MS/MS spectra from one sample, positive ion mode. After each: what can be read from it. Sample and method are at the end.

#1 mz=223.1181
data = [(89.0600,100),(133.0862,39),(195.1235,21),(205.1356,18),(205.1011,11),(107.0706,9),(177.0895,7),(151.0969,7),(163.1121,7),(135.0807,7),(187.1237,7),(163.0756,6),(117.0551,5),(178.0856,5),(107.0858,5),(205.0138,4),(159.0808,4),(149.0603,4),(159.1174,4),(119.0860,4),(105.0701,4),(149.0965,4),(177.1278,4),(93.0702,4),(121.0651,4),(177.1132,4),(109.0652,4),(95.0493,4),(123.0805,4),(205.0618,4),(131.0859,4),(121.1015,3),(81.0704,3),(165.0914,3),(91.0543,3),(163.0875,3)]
Ion C9H19O6+, likely [M+H]+ of C9H18O6; structure open. Eluted at 2.7 min.
Possible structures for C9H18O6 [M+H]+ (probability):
2-[2-[2-(2-hydroxyethoxy)ethoxy]ethoxy]ethyl formate, O=COCCOCCOCCOCCO, p=0.52
something else, p=0.48
Annotated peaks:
89.0600 C4H9O2+
93.0702 C7H9+
105.0701 C8H9+
107.0706 C4H11O3+
107.0858 C8H11+
117.0551 C5H9O3+
133.0862 C6H13O3+
151.0969 C6H15O4+
195.1235 C8H19O5+

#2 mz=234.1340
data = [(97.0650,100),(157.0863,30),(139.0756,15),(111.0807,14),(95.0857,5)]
Ion C10H20NO5+, likely [M+NH4]+ of C10H16O5; structure open. Eluted at 3.0 min.
Annotated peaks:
95.0857 C7H11+
97.0650 C6H9O+
111.0807 C7H11O+
139.0756 C8H11O2+
157.0863 C8H13O3+

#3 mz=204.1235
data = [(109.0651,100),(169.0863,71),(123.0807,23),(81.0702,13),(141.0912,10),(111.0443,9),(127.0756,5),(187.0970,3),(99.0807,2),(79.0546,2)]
The ion is C9H18NO4+. Eluted at 2.8 min.
Annotated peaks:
81.0702 C6H9+
109.0651 C7H9O+
111.0443 C6H7O2+
127.0756 C7H11O2+
141.0912 C8H13O2+
169.0863 C9H13O3+

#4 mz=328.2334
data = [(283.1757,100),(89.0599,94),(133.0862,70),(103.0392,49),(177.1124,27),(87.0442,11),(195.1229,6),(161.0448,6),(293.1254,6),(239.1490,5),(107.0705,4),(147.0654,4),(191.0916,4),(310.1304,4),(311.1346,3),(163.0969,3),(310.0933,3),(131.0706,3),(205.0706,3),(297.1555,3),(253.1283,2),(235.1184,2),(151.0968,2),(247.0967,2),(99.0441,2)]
Ion C14H34NO7+, likely [M+NH4]+ of C14H30O7; structure open. Eluted at 3.0 min.
Annotated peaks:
87.0442 C4H7O2+
89.0599 C4H9O2+
103.0392 C4H7O3+
107.0705 C4H11O3+
133.0862 C6H13O3+
147.0654 C6H11O4+
161.0448 C6H9O5+
177.1124 C8H17O4+
195.1229 C8H19O5+
239.1490 C10H23O6+
283.1757 C12H27O7+

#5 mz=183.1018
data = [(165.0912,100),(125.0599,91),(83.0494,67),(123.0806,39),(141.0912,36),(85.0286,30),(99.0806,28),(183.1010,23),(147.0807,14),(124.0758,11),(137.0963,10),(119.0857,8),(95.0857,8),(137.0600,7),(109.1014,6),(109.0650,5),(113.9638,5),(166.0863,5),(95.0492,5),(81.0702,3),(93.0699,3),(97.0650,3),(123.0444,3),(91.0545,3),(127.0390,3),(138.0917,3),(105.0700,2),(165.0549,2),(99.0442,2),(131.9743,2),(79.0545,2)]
Ion C10H15O3+, likely [M+H]+ of C10H14O3; structure open. Eluted at 3.0 min.
Possible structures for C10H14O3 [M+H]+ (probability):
2-acetyl-5,5-dimethylcyclohexane-1,3-dione, CC(=O)C1C(=O)CC(C)(C)CC1=O, p=0.07
2-acetyl-5-ethylcyclohexane-1,3-dione, CCC1CC(=O)C(C(C)=O)C(=O)C1, p=0.04
something else, p=0.89
Annotated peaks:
83.0494 C5H7O+
85.0286 C4H5O2+
95.0492 C6H7O+
95.0857 C7H11+
99.0806 C6H11O+
109.0650 C7H9O+
109.1014 C8H13+
119.0857 C9H11+
125.0599 C7H9O2+
137.0600 C8H9O2+
137.0963 C9H13O+
141.0912 C8H13O2+
147.0807 C10H11O+
165.0912 C10H13O2+
183.1010 C10H15O3+ precursor

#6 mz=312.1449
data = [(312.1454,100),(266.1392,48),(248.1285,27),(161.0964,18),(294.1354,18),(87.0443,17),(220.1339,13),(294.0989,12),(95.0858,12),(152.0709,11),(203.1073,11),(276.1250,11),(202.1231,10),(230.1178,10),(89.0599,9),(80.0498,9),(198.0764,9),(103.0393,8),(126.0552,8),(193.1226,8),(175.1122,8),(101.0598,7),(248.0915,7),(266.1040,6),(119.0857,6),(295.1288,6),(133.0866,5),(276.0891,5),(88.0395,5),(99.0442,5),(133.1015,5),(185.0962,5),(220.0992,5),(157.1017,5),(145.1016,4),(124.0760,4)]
Ion C15H22NO6+, likely [M+H]+ of C15H21NO6; structure open. Eluted at 3.2 min.
Possible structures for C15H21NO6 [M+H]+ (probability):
Domoic acid, CC(=CC=CC(C)C(=O)O)C1CNC(C(=O)O)C1CC(=O)O, p=0.11
something else, p=0.89
Annotated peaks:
80.0498 C5H6N+
87.0443 C4H7O2+
88.0395 C3H6NO2+
89.0599 C4H9O2+
95.0858 C7H11+
99.0442 C5H7O2+
101.0598 C5H9O2+
103.0393 C4H7O3+
119.0857 C9H11+
124.0760 C7H10NO+
126.0552 C6H8NO2+
133.0866 C6H13O3+
133.1015 C10H13+
145.1016 C11H13+
152.0709 C8H10NO2+
157.1017 C12H13+
161.0964 C11H13O+
175.1122 C12H15O+
185.0962 C13H13O+
193.1226 C12H17O2+
198.0764 C9H12NO4+
202.1231 C13H16NO+
203.1073 C13H15O2+
220.1339 C13H18NO2+
230.1178 C14H16NO2+
248.0915 C13H14NO4+
248.1285 C14H18NO3+
266.1392 C14H20NO4+
312.1454 C15H22NO6+ precursor

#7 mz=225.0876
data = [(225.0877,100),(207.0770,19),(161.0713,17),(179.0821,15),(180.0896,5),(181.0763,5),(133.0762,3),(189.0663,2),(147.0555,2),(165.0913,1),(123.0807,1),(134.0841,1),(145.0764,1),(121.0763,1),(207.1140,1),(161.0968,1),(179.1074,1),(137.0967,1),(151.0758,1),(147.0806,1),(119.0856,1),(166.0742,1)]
Ion C10H13N2O4+, likely [M+H]+ of C10H12N2O4; structure open. Eluted at 3.1 min.
Possible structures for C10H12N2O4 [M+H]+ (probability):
3-[5-(2-carboxyethyl)pyrazin-2-yl]propanoic acid, O=C(O)CCc1cnc(CCC(=O)O)cn1, p=0.23
something else, p=0.77
Annotated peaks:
121.0763 C7H9N2+
133.0762 C8H9N2+
145.0764 C9H9N2+
147.0555 C8H7N2O+
161.0713 C9H9N2O+
179.0821 C9H11N2O2+
180.0896 C9H12N2O2+•
189.0663 C10H9N2O2+
207.0770 C10H11N2O3+
225.0877 C10H13N2O4+ precursor

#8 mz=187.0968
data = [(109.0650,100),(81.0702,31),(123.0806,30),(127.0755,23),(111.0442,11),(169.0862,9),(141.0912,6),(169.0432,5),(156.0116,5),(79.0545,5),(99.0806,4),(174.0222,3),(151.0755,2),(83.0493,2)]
The ion is C9H15O4+. Eluted at 2.8 min.
Annotated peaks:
79.0545 C6H7+
81.0702 C6H9+
109.0650 C7H9O+
111.0442 C6H7O2+
127.0755 C7H11O2+
141.0912 C8H13O2+
169.0862 C9H13O3+

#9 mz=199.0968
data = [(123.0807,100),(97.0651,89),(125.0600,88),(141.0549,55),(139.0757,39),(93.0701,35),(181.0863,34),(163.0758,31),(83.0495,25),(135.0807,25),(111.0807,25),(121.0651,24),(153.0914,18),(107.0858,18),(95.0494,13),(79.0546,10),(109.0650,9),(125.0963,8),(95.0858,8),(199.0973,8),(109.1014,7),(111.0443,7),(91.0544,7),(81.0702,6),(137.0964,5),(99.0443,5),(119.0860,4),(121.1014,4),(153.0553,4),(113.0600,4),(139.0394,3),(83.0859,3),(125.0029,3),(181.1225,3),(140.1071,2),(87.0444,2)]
Ion C10H15O4+, likely [M+H]+ of C10H14O4; structure open. Eluted at 3.2 min.
Annotated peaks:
79.0546 C6H7+
81.0702 C6H9+
83.0495 C5H7O+
91.0544 C7H7+
93.0701 C7H9+
95.0494 C6H7O+
95.0858 C7H11+
97.0651 C6H9O+
99.0443 C5H7O2+
107.0858 C8H11+
109.0650 C7H9O+
109.1014 C8H13+
111.0443 C6H7O2+
111.0807 C7H11O+
119.0860 C9H11+
121.0651 C8H9O+
125.0600 C7H9O2+
125.0963 C8H13O+
135.0807 C9H11O+
137.0964 C9H13O+
139.0757 C8H11O2+
141.0549 C7H9O3+
153.0914 C9H13O2+
163.0758 C10H11O2+
181.0863 C10H13O3+
199.0973 C10H15O4+ precursor

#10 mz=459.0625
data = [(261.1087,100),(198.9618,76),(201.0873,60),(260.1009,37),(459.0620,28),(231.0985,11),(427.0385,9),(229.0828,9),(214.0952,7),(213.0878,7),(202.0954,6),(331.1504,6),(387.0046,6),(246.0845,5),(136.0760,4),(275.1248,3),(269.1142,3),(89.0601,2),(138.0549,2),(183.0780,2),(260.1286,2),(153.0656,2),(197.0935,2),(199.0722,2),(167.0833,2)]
Unknown. Eluted at 2.9 min.

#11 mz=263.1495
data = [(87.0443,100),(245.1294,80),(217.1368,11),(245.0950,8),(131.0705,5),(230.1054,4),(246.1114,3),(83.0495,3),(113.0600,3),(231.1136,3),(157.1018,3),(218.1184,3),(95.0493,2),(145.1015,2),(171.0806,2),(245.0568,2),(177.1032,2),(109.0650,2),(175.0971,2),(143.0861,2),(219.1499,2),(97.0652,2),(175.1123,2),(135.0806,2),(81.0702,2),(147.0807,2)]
Unknown. Eluted at 3.2 min.

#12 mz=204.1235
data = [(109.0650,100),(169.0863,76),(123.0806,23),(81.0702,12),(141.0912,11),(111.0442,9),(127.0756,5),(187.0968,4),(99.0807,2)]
The ion is C9H18NO4+. Class: Lactones. Eluted at 3.1 min.
Annotated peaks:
81.0702 C6H9+
109.0650 C7H9O+
111.0442 C6H7O2+
127.0756 C7H11O2+
141.0912 C8H13O2+
169.0863 C9H13O3+

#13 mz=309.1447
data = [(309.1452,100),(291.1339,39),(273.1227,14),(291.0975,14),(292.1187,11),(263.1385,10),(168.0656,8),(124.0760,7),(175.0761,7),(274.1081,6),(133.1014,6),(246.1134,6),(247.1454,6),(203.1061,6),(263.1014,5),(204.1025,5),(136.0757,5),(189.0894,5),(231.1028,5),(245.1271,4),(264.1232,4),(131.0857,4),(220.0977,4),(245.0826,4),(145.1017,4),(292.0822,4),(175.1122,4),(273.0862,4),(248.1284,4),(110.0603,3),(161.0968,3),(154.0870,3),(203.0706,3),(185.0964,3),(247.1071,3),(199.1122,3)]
The ion is C15H21N2O5+. Eluted at 2.9 min.
Annotated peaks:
110.0603 C6H8NO+
124.0760 C7H10NO+
131.0857 C10H11+
133.1014 C10H13+
136.0757 C8H10NO+
145.1017 C11H13+
154.0870 C8H12NO2+
161.0968 C11H13O+
168.0656 C8H10NO3+
175.0761 C11H11O2+
175.1122 C12H15O+
185.0964 C13H13O+
199.1122 C14H15O+
203.0706 C12H11O3+
204.1025 C12H14NO2+
220.0977 C12H14NO3+
231.1028 C14H15O3+
246.1134 C14H16NO3+
247.1454 C14H19N2O2+
248.1284 C14H18NO3+
264.1232 C14H18NO4+
274.1081 C15H16NO4+
291.1339 C15H19N2O4+
292.1187 C15H18NO5+
309.1452 C15H21N2O5+ precursor

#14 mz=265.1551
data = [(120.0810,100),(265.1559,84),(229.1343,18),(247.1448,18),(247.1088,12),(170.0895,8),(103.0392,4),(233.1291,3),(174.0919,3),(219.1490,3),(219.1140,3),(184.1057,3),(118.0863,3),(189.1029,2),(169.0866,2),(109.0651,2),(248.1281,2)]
The ion is C14H21N2O3+. Class: Carboxylic acids and derivatives. Eluted at 3.1 min.
Annotated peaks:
103.0392 C4H7O3+
120.0810 C8H10N+
229.1343 C14H17N2O+
247.1448 C14H19N2O2+
265.1559 C14H21N2O3+ precursor

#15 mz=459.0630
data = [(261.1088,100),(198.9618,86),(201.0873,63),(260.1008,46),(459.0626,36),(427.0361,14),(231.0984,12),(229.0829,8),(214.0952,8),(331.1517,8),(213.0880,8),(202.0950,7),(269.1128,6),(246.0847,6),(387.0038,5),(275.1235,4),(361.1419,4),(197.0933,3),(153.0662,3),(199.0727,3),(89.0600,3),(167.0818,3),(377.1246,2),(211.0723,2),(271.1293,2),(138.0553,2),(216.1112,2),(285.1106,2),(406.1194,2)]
No confident match or formula. Eluted at 2.8 min.

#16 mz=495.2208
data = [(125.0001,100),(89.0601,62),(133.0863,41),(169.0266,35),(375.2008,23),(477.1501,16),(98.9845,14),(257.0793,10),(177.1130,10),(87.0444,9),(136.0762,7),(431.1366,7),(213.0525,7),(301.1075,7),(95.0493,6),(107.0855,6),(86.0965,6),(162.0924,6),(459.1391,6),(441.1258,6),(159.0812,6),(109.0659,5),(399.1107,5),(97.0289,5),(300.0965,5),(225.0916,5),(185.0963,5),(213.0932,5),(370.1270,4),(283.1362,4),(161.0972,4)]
Ion C18H40O13P+, likely [M+H]+ of C18H39O13P; structure open. Eluted at 3.2 min.
Possible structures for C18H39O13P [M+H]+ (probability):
O=P(O)(O)OCCOCCOCCOCCOCCOCCOCCOCCOCCO (in silico), p=0.19
tris[2-[2-(2-hydroxyethoxy)ethoxy]ethyl] phosphate, O=P(OCCOCCOCCO)(OCCOCCOCCO)OCCOCCOCCO, p=0.05
something else, p=0.76
Annotated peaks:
87.0444 C4H7O2+
89.0601 C4H9O2+
95.0493 C6H7O+
97.0289 C5H5O2+
98.9845 H4O4P+
107.0855 C8H11+
109.0659 C7H9O+
125.0001 C2H6O4P+
133.0863 C6H13O3+
159.0812 C11H11O+
161.0972 C11H13O+
169.0266 C4H10O5P+
177.1130 C8H17O4+
185.0963 C13H13O+
213.0525 C6H14O6P+
225.0916 C15H13O2+
257.0793 C8H18O7P+

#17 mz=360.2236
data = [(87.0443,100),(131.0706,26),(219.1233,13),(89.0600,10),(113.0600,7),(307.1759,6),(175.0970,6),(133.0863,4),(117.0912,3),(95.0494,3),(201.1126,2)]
The ion is C14H34NO9+. Another ion of the same compound would help confirm this. Eluted at 3.1 min.
Annotated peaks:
87.0443 C4H7O2+
89.0600 C4H9O2+
113.0600 C6H9O2+
131.0706 C6H11O3+
175.0970 C8H15O4+
307.1759 C14H27O7+

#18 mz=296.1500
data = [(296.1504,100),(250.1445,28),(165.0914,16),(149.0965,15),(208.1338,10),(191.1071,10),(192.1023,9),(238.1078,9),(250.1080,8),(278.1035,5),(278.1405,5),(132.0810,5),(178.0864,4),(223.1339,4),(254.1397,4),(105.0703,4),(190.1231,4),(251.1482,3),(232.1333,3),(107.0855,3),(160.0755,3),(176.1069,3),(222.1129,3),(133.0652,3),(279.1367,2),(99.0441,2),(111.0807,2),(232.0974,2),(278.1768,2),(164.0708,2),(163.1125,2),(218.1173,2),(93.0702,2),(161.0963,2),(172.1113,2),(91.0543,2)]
Ion C15H22NO5+, likely [M+H]+ of C15H21NO5; structure open. Eluted at 3.3 min.
Annotated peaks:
91.0543 C7H7+
93.0702 C7H9+
99.0441 C5H7O2+
105.0703 C8H9+
107.0855 C8H11+
111.0807 C7H11O+
132.0810 C9H10N+
133.0652 C9H9O+
149.0965 C10H13O+
160.0755 C10H10NO+
161.0963 C11H13O+
163.1125 C11H15O+
164.0708 C9H10NO2+
165.0914 C10H13O2+
176.1069 C11H14NO+
178.0864 C10H12NO2+
190.1231 C12H16NO+
191.1071 C12H15O2+
192.1023 C11H14NO2+
208.1338 C12H18NO2+
218.1173 C13H16NO2+
222.1129 C12H16NO3+
223.1339 C13H19O3+
232.0974 C13H14NO3+
232.1333 C14H18NO2+
238.1078 C12H16NO4+
250.1080 C13H16NO4+
250.1445 C14H20NO3+
254.1397 C13H20NO4+
296.1504 C15H22NO5+ precursor

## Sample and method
Source given for the study: environmental samples
Mass spectrometer: Q Exactive
Material: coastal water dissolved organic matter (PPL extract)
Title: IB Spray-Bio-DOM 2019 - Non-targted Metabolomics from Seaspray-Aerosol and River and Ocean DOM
